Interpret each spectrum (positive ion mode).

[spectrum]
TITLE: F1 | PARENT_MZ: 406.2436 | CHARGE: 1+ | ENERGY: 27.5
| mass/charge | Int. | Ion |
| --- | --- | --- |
| 209.1538 | 100 | C13H21O2+ loss of C6H15NO6 |
| 133.1015 | 28 | C10H13+ |
| 98.9760 | 22 |  |
| 167.1431 | 21 | C11H19O+ |
| 109.0653 | 21 | C7H9O+ |
| 191.1433 | 17 | C13H19O+ |
| 151.1122 | 16 | C10H15O+ |
| 109.1017 | 15 | C8H13+ |
| 107.0860 | 15 | C8H11+ |
| 227.1642 | 15 | C13H23O3+ loss of C6H13NO5 |
| 83.0863 | 14 | C6H11+ |
| 55.0551 | 14 | C4H7+ |
| 173.1330 | 14 | C13H17+ |
| 83.0499 | 13 | C5H7O+ |
| 147.1170 | 13 | C11H15+ |
| 105.0703 | 13 | C8H9+ |
| 70.0659 | 12 |  |
| 81.0705 | 12 | C6H9+ |
| 85.0291 | 12 | C4H5O2+ |
| 121.1016 | 11 | C9H13+ |
| 91.0549 | 11 | C7H7+ |
| 374.1240 | 11 |  |
| 95.0500 | 10 | C6H7O+ |
| 93.0706 | 9 | C7H9+ |
| 131.0855 | 9 | C10H11+ |
| 149.1330 | 9 | C11H17+ |
| 67.0550 | 9 | C5H7+ |
| 207.0653 | 9 | C11H11O4+ loss of C8H25NO4 |
| 97.0652 | 8 | C6H9O+ |
| 95.0861 | 8 | C7H11+ |
| 119.0857 | 7 | C9H11+ |
| 69.0343 | 7 | C4H5O+ |
| 97.0289 | 6 | C5H5O2+ |
| 69.0706 | 6 | C5H9+ |
| 81.0340 | 6 | C5H5O+ |
| 84.0449 | 6 |  |
-> The ion is C19H36NO8+. Likely class: Prenol lipids.

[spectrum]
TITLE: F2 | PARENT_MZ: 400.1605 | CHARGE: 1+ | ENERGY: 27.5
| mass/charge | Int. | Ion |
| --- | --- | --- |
| 117.0703 | 100 | C9H9+ |
| 115.0546 | 12 | C9H7+ |
| 91.0549 | 4 | C7H7+ |
| 118.0734 | 1 |  |
-> Ion C18H26NO9+, likely [M+NH4]+ of C18H22O9; structure open.
Candidates for C18H22O9 [M+NH4]+, with the chance of each: O=C(O)CC(=O)OCC1OC(OCC=Cc2ccccc2)C(O)C(O)C1O (in silico) 0.15; something else 0.85

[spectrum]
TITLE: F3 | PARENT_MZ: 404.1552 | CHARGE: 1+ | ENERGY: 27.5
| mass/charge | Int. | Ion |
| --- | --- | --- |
| 124.0396 | 100 | C6H6NO2+ |
| 268.0816 | 71 | C12H14NO6+ loss of C5H12O4 |
| 106.0292 | 49 | C6H4NO+ |
| 81.0342 | 13 | C5H5O+ |
| 250.0712 | 12 |  |
| 78.0346 | 10 | C5H4N+ |
| 85.0290 | 10 | C4H5O2+ |
| 69.0343 | 9 | C4H5O+ |
| 404.1551 | 8 | C17H26NO10+ (precursor) |
| 109.0288 | 6 | C6H5O2+ |
| 127.0391 | 5 | C6H7O3+ |
| 97.0289 | 4 | C5H5O2+ |
| 232.0610 | 4 |  |
| 101.0603 | 3 |  |
| 53.0395 | 2 |  |
| 71.0501 | 2 |  |
| 80.0502 | 2 |  |
| 166.0501 | 2 |  |
| 83.0498 | 2 |  |
| 96.0450 | 2 |  |
| 99.0448 | 2 |  |
| 55.0551 | 1 |  |
| 137.0809 | 1 |  |
| 57.0344 | 1 |  |
| 119.0704 | 1 |  |
-> The ion is C17H26NO10+.

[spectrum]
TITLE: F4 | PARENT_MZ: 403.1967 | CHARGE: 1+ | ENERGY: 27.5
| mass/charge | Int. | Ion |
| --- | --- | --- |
| 127.0392 | 100 | C6H7O3+ |
| 111.0444 | 85 | C6H7O2+ |
| 81.0706 | 63 | C6H9+ |
| 69.0707 | 63 | C5H9+ |
| 81.0342 | 60 | C5H5O+ |
| 69.0343 | 42 | C4H5O+ |
| 109.0289 | 41 | C6H5O2+ |
| 95.0861 | 31 | C7H11+ |
| 85.0291 | 31 | C4H5O2+ |
| 153.1275 | 26 | C10H17O+ |
| 83.0498 | 26 | C5H7O+ |
| 231.0502 | 26 | C9H11O7+ loss of C10H20O2 |
| 403.1943 | 23 | C19H31O9+ (precursor) |
| 55.0552 | 19 | C4H7+ |
| 87.0083 | 18 | C3H3O3+ |
| 93.0704 | 14 | C7H9+ |
| 67.0552 | 14 | C5H7+ |
| 99.0447 | 14 | C5H7O2+ |
| 97.0289 | 14 | C5H5O2+ |
| 385.1875 | 14 | C19H29O8+ loss of H2O |
| 83.0862 | 13 | C6H11+ |
| 107.0861 | 13 | C8H11+ |
| 135.1168 | 12 | C10H15+ |
| 71.0500 | 12 | C4H7O+ |
| 213.0391 | 12 | C9H9O6+ loss of C10H22O3 |
| 53.0395 | 11 | C4H5+ |
| 137.1327 | 11 | C10H17+ |
| 197.0438 | 11 | C9H9O5+ |
| 111.1171 | 11 | C8H15+ |
| 79.0550 | 9 | C6H7+ |
| 109.1017 | 9 | C8H13+ |
| 129.0550 | 8 | C6H9O3+ |
| 97.0654 | 8 | C6H9O+ |
| 68.9979 | 7 | C3HO2+ |
| 57.0343 | 6 | C3H5O+ |
| 147.0288 | 6 | C5H7O5+ |
-> The ion is C19H31O9+.
Candidates for C19H30O9 [M+H]+, with the chance of each: C=CC(C)(CCC=C(C)C)OC1OC(COC(=O)CC(=O)O)C(O)C(O)C1O 0.10; CC(C)=CCCC(C)=CCOC1OC(COC(=O)CC(=O)O)C(O)C(O)C1O 0.04; something else 0.86

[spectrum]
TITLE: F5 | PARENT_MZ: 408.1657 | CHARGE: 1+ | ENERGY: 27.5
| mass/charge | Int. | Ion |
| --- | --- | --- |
| 164.0708 | 100 | C9H10NO2+ |
| 372.1445 | 46 | C20H22NO6+ loss of 2 H2O |
| 390.1548 | 34 | C20H24NO7+ loss of H2O |
| 318.1332 | 17 | C17H20NO5+ loss of C3H6O3 |
| 181.0860 | 16 | C10H13O3+ |
| 98.9758 | 8 |  |
| 199.0967 | 8 | C10H15O4+ |
| 79.0550 | 7 | C6H7+ |
| 69.0707 | 6 | C5H9+ |
| 81.0705 | 6 | C6H9+ |
| 109.0650 | 6 | C7H9O+ |
| 91.0548 | 6 | C7H7+ |
| 93.0704 | 6 | C7H9+ |
| 85.0291 | 6 | C4H5O2+ |
| 107.0858 | 6 | C8H11+ |
| 137.0597 | 6 | C8H9O2+ |
| 55.0190 | 5 |  |
| 97.0652 | 5 | C6H9O+ |
| 70.0659 | 4 | C4H8N+ |
| 67.0549 | 4 | C5H7+ |
| 121.0651 | 4 | C8H9O+ |
| 135.0806 | 4 |  |
| 109.1015 | 4 |  |
| 95.0495 | 3 |  |
| 139.0756 | 3 |  |
| 354.1319 | 3 |  |
| 57.0343 | 3 |  |
| 163.0758 | 3 |  |
| 86.0969 | 3 |  |
| 111.0444 | 3 |  |
| 105.0704 | 3 |  |
| 117.0705 | 2 |  |
| 307.1211 | 2 |  |
| 111.0807 | 2 |  |
| 272.1285 | 2 |  |
| 325.1310 | 2 |  |
-> Ion C20H26NO8+, likely [M+H]+ of C20H25NO8; structure open.

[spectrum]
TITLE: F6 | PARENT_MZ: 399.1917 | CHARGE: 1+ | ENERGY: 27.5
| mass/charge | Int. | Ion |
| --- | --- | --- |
| 206.1542 | 100 | C13H20NO+ loss of C9H7NO4 |
| 399.1921 | 89 | C22H27N2O5+ (precursor) |
| 180.1385 | 39 | C11H18NO+ |
| 178.0501 | 29 | C9H8NO3+ |
| 204.1387 | 24 | C13H18NO+ loss of C9H9NO4 |
| 192.0656 | 15 | C10H10NO3+ |
| 162.0916 | 11 | C10H12NO+ |
| 178.1229 | 11 | C11H16NO+ |
| 283.1080 | 11 | C16H15N2O3+ loss of C6H12O2 |
| 301.1188 | 7 | C16H17N2O4+ loss of C6H10O |
| 166.0500 | 7 | C8H8NO3+ |
| 164.0707 | 6 | C9H10NO2+ |
| 164.1075 | 6 | C10H14NO+ |
| 246.1127 | 6 | C14H16NO3+ loss of C8H11NO2 |
| 107.0861 | 5 | C8H11+ |
| 371.1967 | 5 | C21H27N2O4+ loss of CO |
| 151.0993 | 5 |  |
| 220.1339 | 5 | C13H18NO2+ loss of C9H9NO3 |
| 134.0967 | 4 | C9H12N+ |
| 178.1595 | 4 | C12H20N+ |
| 93.0705 | 4 | C7H9+ |
| 138.0917 | 4 | C8H12NO+ |
| 91.0549 | 4 |  |
| 81.0707 | 4 |  |
| 105.0704 | 3 |  |
| 150.0917 | 3 |  |
| 192.1389 | 3 |  |
| 176.1441 | 3 |  |
| 136.0759 | 3 |  |
| 122.0968 | 3 |  |
| 67.0549 | 2 |  |
| 227.1183 | 2 |  |
| 255.1135 | 2 |  |
| 96.0813 | 2 |  |
| 329.1139 | 2 |  |
| 79.0548 | 2 |  |
-> The ion is C22H27N2O5+.

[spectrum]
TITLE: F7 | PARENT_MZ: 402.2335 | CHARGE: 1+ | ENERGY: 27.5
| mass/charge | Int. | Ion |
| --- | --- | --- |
| 223.1541 | 100 | C10H23O5+ loss of C6H13NO5 |
| 59.0500 | 90 | C3H7O+ |
| 124.0397 | 24 |  |
| 117.0914 | 21 | C6H13O2+ |
| 85.0291 | 16 | C4H5O2+ |
| 107.0708 | 16 | C4H11O3+ |
| 268.0817 | 15 |  |
| 89.0604 | 15 | C4H9O2+ |
| 222.1489 | 14 | C13H20NO2+ loss of C3H16O8 |
| 106.0293 | 14 |  |
| 70.0659 | 11 |  |
| 240.1596 | 9 | C13H22NO3+ loss of C3H14O7 |
| 165.1126 | 8 | C7H17O4+ |
| 81.0343 | 7 | C5H5O+ |
| 250.0712 | 7 |  |
| 57.0344 | 7 | C3H5O+ |
| 109.0287 | 6 | C6H5O2+ |
| 86.0970 | 6 |  |
| 97.0290 | 6 | C5H5O2+ |
| 69.0343 | 5 | C4H5O+ |
| 164.0705 | 5 | C9H10NO2+ |
| 91.0551 | 5 | C7H7+ |
| 154.0861 | 5 | C8H12NO2+ |
| 259.1196 | 5 |  |
| 84.0817 | 4 |  |
| 103.0757 | 4 | C5H11O2+ |
| 204.1388 | 4 | C13H18NO+ loss of C3H18O9 |
| 172.1124 | 4 | C12H14N+ |
| 137.0598 | 4 | C8H9O2+ |
| 127.0392 | 4 |  |
| 72.0816 | 3 |  |
| 110.0714 | 3 |  |
| 121.1015 | 3 |  |
| 105.0704 | 3 |  |
| 147.1021 | 3 |  |
| 58.0660 | 3 |  |
-> The ion is C16H36NO10+. Likely class: Organooxygen compounds.

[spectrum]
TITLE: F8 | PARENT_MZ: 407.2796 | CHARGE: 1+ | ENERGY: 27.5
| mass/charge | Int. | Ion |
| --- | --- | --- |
| 389.2690 | 100 | C24H37O4+ loss of H2O |
| 105.0705 | 65 | C8H9+ |
| 95.0862 | 55 | C7H11+ |
| 81.0707 | 49 | C6H9+ |
| 91.0549 | 47 | C7H7+ |
| 119.0858 | 47 | C9H11+ |
| 93.0706 | 45 | C7H9+ |
| 67.0551 | 45 | C5H7+ |
| 371.2599 | 40 | C24H35O3+ loss of 2 H2O |
| 79.0549 | 36 | C6H7+ |
| 131.0858 | 32 | C10H11+ |
| 145.1015 | 27 | C11H13+ |
| 107.0858 | 26 | C8H11+ |
| 133.1017 | 24 | C10H13+ |
| 353.2479 | 21 | C24H33O2+ loss of 3 H2O |
| 121.1017 | 21 | C9H13+ |
| 109.1017 | 20 | C8H13+ |
| 55.0553 | 20 | C4H7+ |
| 69.0707 | 20 | C5H9+ |
| 117.0702 | 20 | C9H9+ |
| 143.0859 | 15 | C11H11+ |
| 135.1170 | 14 | C10H15+ |
| 159.1169 | 13 | C12H15+ |
| 123.1172 | 12 | C9H15+ |
| 129.0699 | 11 | C10H9+ |
| 203.1794 | 11 | C15H23+ |
| 97.1017 | 10 | C7H13+ |
| 217.1951 | 10 | C16H25+ loss of C8H14O5 |
| 147.1163 | 9 | C11H15+ |
| 161.1319 | 9 | C12H17+ |
| 157.1015 | 8 | C12H13+ |
| 155.0854 | 7 | C12H11+ |
| 169.1019 | 7 | C13H13+ |
| 163.1484 | 7 | C12H19+ |
| 130.0504 | 7 |  |
| 189.1637 | 7 | C14H21+ |
-> The ion is C24H39O5+. Likely class: Steroids and steroid derivatives.

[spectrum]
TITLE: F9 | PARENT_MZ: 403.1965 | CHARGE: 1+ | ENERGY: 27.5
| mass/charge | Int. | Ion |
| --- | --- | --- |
| 127.0392 | 100 | C6H7O3+ |
| 111.0445 | 78 | C6H7O2+ |
| 81.0342 | 59 | C5H5O+ |
| 81.0706 | 58 | C6H9+ |
| 69.0707 | 56 | C5H9+ |
| 69.0343 | 43 | C4H5O+ |
| 109.0289 | 37 | C6H5O2+ |
| 85.0291 | 32 | C4H5O2+ |
| 95.0861 | 32 | C7H11+ |
| 83.0498 | 24 | C5H7O+ |
| 153.1275 | 23 | C10H17O+ |
| 55.0551 | 22 | C4H7+ |
| 231.0498 | 22 | C9H11O7+ loss of C10H20O2 |
| 403.1949 | 22 | C19H31O9+ (precursor) |
| 87.0084 | 17 | C3H3O3+ |
| 99.0445 | 16 | C5H7O2+ |
| 67.0551 | 15 | C5H7+ |
| 93.0705 | 15 | C7H9+ |
| 137.1328 | 14 | C10H17+ |
| 71.0499 | 14 | C4H7O+ |
| 83.0862 | 14 | C6H11+ |
| 107.0861 | 12 | C8H11+ |
| 213.0395 | 12 | C9H9O6+ loss of C10H22O3 |
| 109.1015 | 11 | C8H13+ |
| 111.1171 | 11 | C8H15+ |
| 135.1168 | 11 | C10H15+ |
| 97.0290 | 10 | C5H5O2+ |
| 385.1864 | 9 | C19H29O8+ loss of H2O |
| 79.0549 | 8 | C6H7+ |
| 53.0394 | 8 | C4H5+ |
| 68.9979 | 8 | C3HO2+ |
| 197.0444 | 8 | C9H9O5+ |
| 129.0546 | 7 | C6H9O3+ |
| 129.0186 | 6 | C5H5O4+ |
| 91.0547 | 6 | C7H7+ |
| 171.1381 | 6 | C10H19O2+ |
-> The ion is C19H31O9+.
Candidates for C19H30O9 [M+H]+, with the chance of each: C=CC(C)(CCC=C(C)C)OC1OC(COC(=O)CC(=O)O)C(O)C(O)C1O 0.10; CC(C)=CCCC(C)=CCOC1OC(COC(=O)CC(=O)O)C(O)C(O)C1O 0.04; something else 0.86

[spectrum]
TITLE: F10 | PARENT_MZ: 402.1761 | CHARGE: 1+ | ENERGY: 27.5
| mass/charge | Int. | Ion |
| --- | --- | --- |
| 119.0342 | 100 | C4H7O4+ |
| 101.0239 | 45 | C4H5O3+ |
| 127.0392 | 25 | C6H7O3+ |
| 109.0289 | 17 | C6H5O2+ |
| 85.0291 | 16 | C4H5O2+ |
| 97.0290 | 14 | C5H5O2+ |
| 81.0342 | 11 | C5H5O+ |
| 245.0658 | 11 | C10H13O7+ loss of C8H15NO2 |
| 69.0343 | 11 | C4H5O+ |
| 145.0497 | 9 | C6H9O4+ |
| 57.0344 | 7 | C3H5O+ |
| 173.0448 | 6 | C7H9O5+ |
| 331.1132 | 6 |  |
| 263.0767 | 5 | C10H15O8+ loss of C8H13NO |
| 99.0447 | 5 | C5H7O2+ |
| 316.0882 | 4 |  |
| 105.0703 | 4 | C8H9+ |
| 384.1529 | 4 |  |
| 167.0708 | 4 |  |
| 131.0340 | 4 |  |
| 168.0744 | 3 |  |
| 111.0447 | 3 |  |
| 137.0596 | 3 |  |
| 53.0394 | 2 |  |
| 81.0706 | 2 |  |
| 227.0551 | 2 |  |
| 161.0452 | 2 |  |
| 69.0706 | 2 |  |
| 71.0499 | 2 |  |
| 108.0449 | 2 |  |
| 344.1211 | 2 |  |
| 79.0549 | 2 |  |
| 91.0548 | 2 |  |
| 87.0083 | 1 |  |
| 270.0851 | 1 |  |
| 61.0292 | 1 |  |
-> Ion C18H28NO9+, likely [M+NH4]+ of C18H24O9; structure open.
Candidates for C18H24O9 [M+NH4]+, with the chance of each: COC(=O)CC(=O)OCC1OC(OCCc2ccccc2)C(O)C(O)C1O (in silico) 0.19; something else 0.81

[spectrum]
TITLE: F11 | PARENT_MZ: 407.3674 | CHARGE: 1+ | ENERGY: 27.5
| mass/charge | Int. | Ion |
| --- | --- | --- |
| 407.3673 | 100 | C30H47+ (precursor) |
| 95.0861 | 79 | C7H11+ |
| 109.1016 | 57 | C8H13+ |
| 119.0859 | 46 | C9H11+ |
| 81.0706 | 45 | C6H9+ |
| 217.1951 | 44 | C16H25+ loss of C14H22 |
| 107.0860 | 43 | C8H11+ |
| 121.1014 | 41 | C9H13+ |
| 133.1013 | 38 | C10H13+ |
| 147.1169 | 30 | C11H15+ |
| 161.1326 | 28 | C12H17+ |
| 105.0704 | 28 | C8H9+ |
| 135.1170 | 27 | C10H15+ |
| 93.0705 | 27 | C7H9+ |
| 203.1797 | 27 | C15H23+ |
| 123.1171 | 24 | C9H15+ |
| 189.1636 | 23 | C14H21+ |
| 67.0550 | 21 | C5H7+ |
| 69.0707 | 19 | C5H9+ |
| 191.1796 | 18 | C14H23+ |
| 177.1637 | 16 | C13H21+ |
| 175.1482 | 15 | C13H19+ |
| 137.1326 | 15 | C10H17+ |
| 149.1326 | 14 | C11H17+ |
| 201.1640 | 13 | C15H21+ |
| 91.0549 | 13 | C7H7+ |
| 159.1168 | 13 | C12H15+ |
| 145.1012 | 11 | C11H13+ |
| 79.0549 | 11 | C6H7+ |
| 163.1481 | 11 | C12H19+ |
| 55.0551 | 11 | C4H7+ |
| 187.1478 | 10 | C14H19+ |
| 269.2262 | 10 | C20H29+ loss of C10H18 |
| 83.0862 | 10 | C6H11+ |
| 215.1789 | 9 | C16H23+ loss of C14H24 |
| 229.1958 | 8 | C17H25+ loss of C13H22 |
-> The ion is C30H47+.

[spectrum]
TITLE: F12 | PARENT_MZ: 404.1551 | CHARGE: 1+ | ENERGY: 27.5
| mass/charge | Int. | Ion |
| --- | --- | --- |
| 207.0654 | 100 | C11H11O4+ loss of C6H15NO6 |
| 225.0759 | 44 | C11H13O5+ loss of C6H13NO5 |
| 175.0391 | 40 | C10H7O3+ |
| 252.1232 | 35 | C13H18NO4+ loss of C4H8O6 |
| 119.0495 | 22 | C8H7O+ |
| 147.0442 | 19 | C9H7O2+ |
| 91.0548 | 12 | C7H7+ |
| 178.0863 | 12 | C10H12NO2+ |
| 192.0418 | 12 | C10H8O4+• |
| 151.0753 | 12 | C9H11O2+ |
| 85.0291 | 11 | C4H5O2+ |
| 143.0495 | 8 | C10H7O+ |
| 123.1172 | 7 | C9H15+ |
| 175.0749 | 5 | C11H11O2+ |
| 207.1381 | 5 | C13H19O2+ loss of C4H7NO8 |
| 387.1812 | 3 |  |
| 163.0629 | 3 |  |
| 97.0288 | 3 |  |
| 137.0602 | 2 |  |
| 69.0342 | 2 |  |
| 157.0399 | 2 |  |
| 180.0868 | 2 |  |
| 313.1438 | 2 |  |
| 127.0392 | 2 |  |
| 156.1018 | 2 |  |
| 298.1214 | 2 |  |
| 164.0470 | 2 |  |
| 145.0493 | 2 |  |
| 179.0701 | 2 |  |
| 81.0707 | 1 |  |
| 115.0546 | 1 |  |
| 160.0518 | 1 |  |
| 225.1487 | 1 |  |
| 61.0293 | 1 |  |
| 281.1165 | 1 |  |
| 107.0495 | 1 |  |
-> The ion is C17H26NO10+. Likely class: Organooxygen compounds.

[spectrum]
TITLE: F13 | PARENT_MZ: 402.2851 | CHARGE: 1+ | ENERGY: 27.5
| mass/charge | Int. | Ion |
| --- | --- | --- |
| 81.0706 | 100 | C6H9+ |
| 67.0551 | 85 | C5H7+ |
| 269.1751 | 78 | C15H25O4+ loss of C6H15NO2 |
| 349.2379 | 74 | C21H33O4+ loss of 2 H2O + NH3 |
| 93.0706 | 70 | C7H9+ |
| 79.0550 | 67 | C6H7+ |
| 255.1590 | 62 | C14H23O4+ loss of C7H17NO2 |
| 69.0707 | 59 | C5H9+ |
| 91.0549 | 56 | C7H7+ |
| 107.0861 | 55 | C8H11+ |
| 275.2009 | 53 | C18H27O2+ loss of C3H13NO4 |
| 95.0861 | 52 | C7H11+ |
| 105.0704 | 48 | C8H9+ |
| 55.0552 | 45 | C4H7+ |
| 119.0860 | 42 | C9H11+ |
| 133.1015 | 39 | C10H13+ |
| 97.0655 | 30 | C6H9O+ |
| 131.0858 | 30 | C10H11+ |
| 83.0862 | 28 | C6H11+ |
| 159.1174 | 27 | C12H15+ |
| 145.1015 | 25 | C11H13+ |
| 121.1015 | 25 | C9H13+ |
| 135.1169 | 25 | C10H15+ |
| 57.0344 | 24 | C3H5O+ |
| 97.1018 | 24 | C7H13+ |
| 117.0705 | 19 | C9H9+ |
| 149.1327 | 19 | C11H17+ |
| 125.0964 | 19 | C8H13O+ |
| 147.1171 | 18 | C11H15+ |
| 109.1016 | 16 | C8H13+ |
| 163.1120 | 16 | C11H15O+ |
| 257.1904 | 15 | C18H25O+ loss of C3H15NO5 |
| 227.1278 | 15 | C12H19O4+ loss of C9H21NO2 |
| 177.1277 | 15 | C12H17O+ |
| 367.2472 | 14 | C21H35O5+ loss of H2O + NH3 |
| 161.1323 | 12 | C12H17+ |
-> Ion C21H40NO6+, likely [M+NH4]+ of C21H36O6; structure open.

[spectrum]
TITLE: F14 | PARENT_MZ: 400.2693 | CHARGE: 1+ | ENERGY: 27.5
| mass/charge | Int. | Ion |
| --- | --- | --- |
| 81.0706 | 100 | C6H9+ |
| 67.0551 | 92 | C5H7+ |
| 133.1016 | 91 | C10H13+ |
| 91.0550 | 87 | C7H7+ |
| 109.1018 | 85 | C8H13+ |
| 365.2327 | 83 | C21H33O5+ loss of H2O + NH3 |
| 382.2183 | 76 |  |
| 105.0704 | 60 | C8H9+ |
| 107.0863 | 60 | C8H11+ |
| 253.1446 | 59 | C14H21O4+ loss of C7H17NO2 |
| 271.1545 | 56 | C14H23O5+ loss of C7H15NO |
| 79.0548 | 55 | C6H7+ |
| 151.1115 | 55 | C10H15O+ |
| 291.1961 | 47 | C18H27O3+ loss of C3H11NO3 |
| 93.0703 | 45 | C7H9+ |
| 273.1843 | 37 | C18H25O2+ loss of C3H13NO4 |
| 95.0860 | 30 | C7H11+ |
| 123.1172 | 26 | C9H15+ |
| 83.0498 | 24 | C5H7O+ |
| 131.0857 | 22 | C10H11+ |
| 57.0344 | 22 | C3H5O+ |
| 69.0707 | 22 | C5H9+ |
| 109.0654 | 19 | C7H9O+ |
| 269.1375 | 17 |  |
| 111.0446 | 17 | C6H7O2+ |
| 149.0965 | 17 | C10H13O+ |
| 107.0495 | 16 | C7H7O+ |
| 119.0859 | 16 | C9H11+ |
| 95.0497 | 15 | C6H7O+ |
| 55.0551 | 14 | C4H7+ |
| 81.0343 | 12 | C5H5O+ |
| 137.0597 | 12 | C8H9O2+ |
| 56.9657 | 11 |  |
| 188.9436 | 11 |  |
| 263.1981 | 11 |  |
| 240.2473 | 11 |  |
-> Ion C21H38NO6+, likely [M+NH4]+ of C21H34O6; structure open.

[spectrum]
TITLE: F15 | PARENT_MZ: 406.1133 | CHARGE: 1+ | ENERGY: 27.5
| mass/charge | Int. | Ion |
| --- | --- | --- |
| 124.0396 | 100 | C6H6NO2+ |
| 106.0292 | 64 | C6H4NO+ |
| 250.0711 | 50 | C12H12NO5+ loss of C7H8O4 |
| 268.0816 | 34 | C12H14NO6+ loss of C7H6O3 |
| 81.0342 | 33 | C5H5O+ |
| 109.0288 | 22 | C6H5O2+ |
| 78.0346 | 18 | C5H4N+ |
| 69.0343 | 12 | C4H5O+ |
| 127.0390 | 10 | C6H7O3+ |
| 85.0291 | 8 | C4H5O2+ |
| 97.0290 | 8 | C5H5O2+ |
| 53.0395 | 7 | C4H5+ |
| 99.0444 | 4 |  |
| 96.0448 | 4 |  |
| 406.1102 | 3 | C19H20NO9+ (precursor) |
| 71.1021 | 2 |  |
| 80.0502 | 2 |  |
| 57.0344 | 1 |  |
| 71.0498 | 1 |  |
| 127.0004 | 1 |  |
| 145.0492 | 1 |  |
| 73.0290 | 1 |  |
| 121.0288 | 1 |  |
-> The ion is C19H20NO9+.

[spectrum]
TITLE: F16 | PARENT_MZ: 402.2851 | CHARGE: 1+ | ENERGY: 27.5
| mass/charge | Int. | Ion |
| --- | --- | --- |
| 81.0707 | 100 | C6H9+ |
| 67.0551 | 87 | C5H7+ |
| 269.1747 | 82 | C15H25O4+ loss of C6H15NO2 |
| 93.0705 | 81 | C7H9+ |
| 79.0550 | 74 | C6H7+ |
| 255.1595 | 62 | C14H23O4+ loss of C7H17NO2 |
| 275.2010 | 61 | C18H27O2+ loss of C3H13NO4 |
| 69.0707 | 61 | C5H9+ |
| 107.0861 | 55 | C8H11+ |
| 349.2382 | 51 | C21H33O4+ loss of 2 H2O + NH3 |
| 91.0548 | 49 | C7H7+ |
| 95.0863 | 40 | C7H11+ |
| 105.0705 | 39 | C8H9+ |
| 133.1012 | 35 | C10H13+ |
| 159.1169 | 35 | C12H15+ |
| 55.0551 | 29 | C4H7+ |
| 135.1172 | 29 | C10H15+ |
| 121.1014 | 26 | C9H13+ |
| 119.0857 | 25 | C9H11+ |
| 147.1169 | 24 | C11H15+ |
| 131.0857 | 23 | C10H11+ |
| 57.0342 | 22 | C3H5O+ |
| 83.0862 | 21 | C6H11+ |
| 97.0653 | 21 | C6H9O+ |
| 83.0499 | 20 | C5H7O+ |
| 149.1327 | 20 | C11H17+ |
| 109.1017 | 19 | C8H13+ |
| 97.1018 | 18 | C7H13+ |
| 257.1908 | 18 | C18H25O+ loss of C3H15NO5 |
| 227.1275 | 18 | C12H19O4+ loss of C9H21NO2 |
| 177.1279 | 17 | C12H17O+ |
| 145.1014 | 16 | C11H13+ |
| 117.0703 | 16 | C9H9+ |
| 286.2004 | 14 |  |
| 149.0962 | 13 | C10H13O+ |
| 402.2897 | 12 | C21H40NO6+ (precursor) |
-> Ion C21H40NO6+, likely [M+NH4]+ of C21H36O6; structure open.

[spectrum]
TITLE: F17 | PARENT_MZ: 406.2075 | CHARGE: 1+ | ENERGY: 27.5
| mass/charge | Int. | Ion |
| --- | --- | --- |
| 227.1280 | 100 | C12H19O4+ loss of C6H13NO5 |
| 169.0862 | 71 | C9H13O3+ |
| 163.1120 | 44 | C11H15O+ |
| 107.0861 | 39 | C8H11+ |
| 353.1601 | 30 | C18H25O7+ loss of 2 H2O + NH3 |
| 93.0704 | 27 | C7H9+ |
| 191.1071 | 27 | C12H15O2+ |
| 371.1703 | 26 | C18H27O8+ loss of H2O + NH3 |
| 209.1174 | 24 | C12H17O3+ loss of C6H15NO6 |
| 109.0288 | 21 | C6H5O2+ |
| 81.0342 | 20 | C5H5O+ |
| 81.0706 | 20 | C6H9+ |
| 121.1015 | 19 | C9H13+ |
| 167.1069 | 19 | C10H15O2+ |
| 105.0703 | 16 | C8H9+ |
| 145.1014 | 16 | C11H13+ |
| 181.1225 | 15 | C11H17O2+ |
| 97.0654 | 15 | C6H9O+ |
| 127.0394 | 14 | C6H7O3+ |
| 79.0550 | 12 | C6H7+ |
| 135.1175 | 11 | C10H15+ |
| 55.0187 | 11 | C3H3O+ |
| 109.0653 | 11 | C7H9O+ |
| 119.0858 | 11 | C9H11+ |
| 121.0652 | 11 | C8H9O+ |
| 69.0345 | 10 | C4H5O+ |
| 95.0859 | 10 | C7H11+ |
| 149.0964 | 10 | C10H13O+ |
| 99.0449 | 10 | C5H7O2+ |
| 85.0291 | 9 | C4H5O2+ |
| 91.0548 | 9 | C7H7+ |
| 69.0706 | 9 | C5H9+ |
| 67.0551 | 8 | C5H7+ |
| 335.1493 | 8 | C18H23O6+ loss of H9NO3 |
| 123.0807 | 7 | C8H11O+ |
| 85.0654 | 7 | C5H9O+ |
-> Ion C18H32NO9+, likely [M+NH4]+ of C18H28O9; structure open.

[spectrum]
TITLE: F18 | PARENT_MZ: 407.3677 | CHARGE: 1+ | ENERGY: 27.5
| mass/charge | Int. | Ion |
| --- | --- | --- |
| 407.3675 | 100 | C30H47+ (precursor) |
| 95.0862 | 76 | C7H11+ |
| 109.1017 | 62 | C8H13+ |
| 107.0860 | 41 | C8H11+ |
| 81.0706 | 36 | C6H9+ |
| 121.1015 | 36 | C9H13+ |
| 133.1014 | 34 | C10H13+ |
| 217.1954 | 33 | C16H25+ loss of C14H22 |
| 119.0859 | 32 | C9H11+ |
| 135.1171 | 25 | C10H15+ |
| 189.1641 | 24 | C14H21+ |
| 105.0703 | 24 | C8H9+ |
| 123.1171 | 23 | C9H15+ |
| 147.1171 | 22 | C11H15+ |
| 67.0551 | 21 | C5H7+ |
| 93.0705 | 20 | C7H9+ |
| 161.1326 | 20 | C12H17+ |
| 203.1797 | 19 | C15H23+ |
| 191.1794 | 18 | C14H23+ |
| 69.0708 | 18 | C5H9+ |
| 149.1329 | 16 | C11H17+ |
| 137.1330 | 16 | C10H17+ |
| 175.1484 | 15 | C13H19+ |
| 201.1641 | 15 | C15H21+ |
| 159.1171 | 14 | C12H15+ |
| 177.1640 | 13 | C13H21+ |
| 163.1483 | 13 | C12H19+ |
| 269.2270 | 12 | C20H29+ loss of C10H18 |
| 79.0549 | 11 | C6H7+ |
| 215.1795 | 10 | C16H23+ loss of C14H24 |
| 55.0552 | 10 | C4H7+ |
| 145.1013 | 10 | C11H13+ |
| 229.1952 | 10 | C17H25+ loss of C13H22 |
| 91.0550 | 9 | C7H7+ |
| 255.2105 | 9 | C19H27+ loss of C11H20 |
| 187.1478 | 9 | C14H19+ |
-> The ion is C30H47+.

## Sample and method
Organism listed for the study: Erythrina variegata
Mass spectrometer: Q Exactive
Data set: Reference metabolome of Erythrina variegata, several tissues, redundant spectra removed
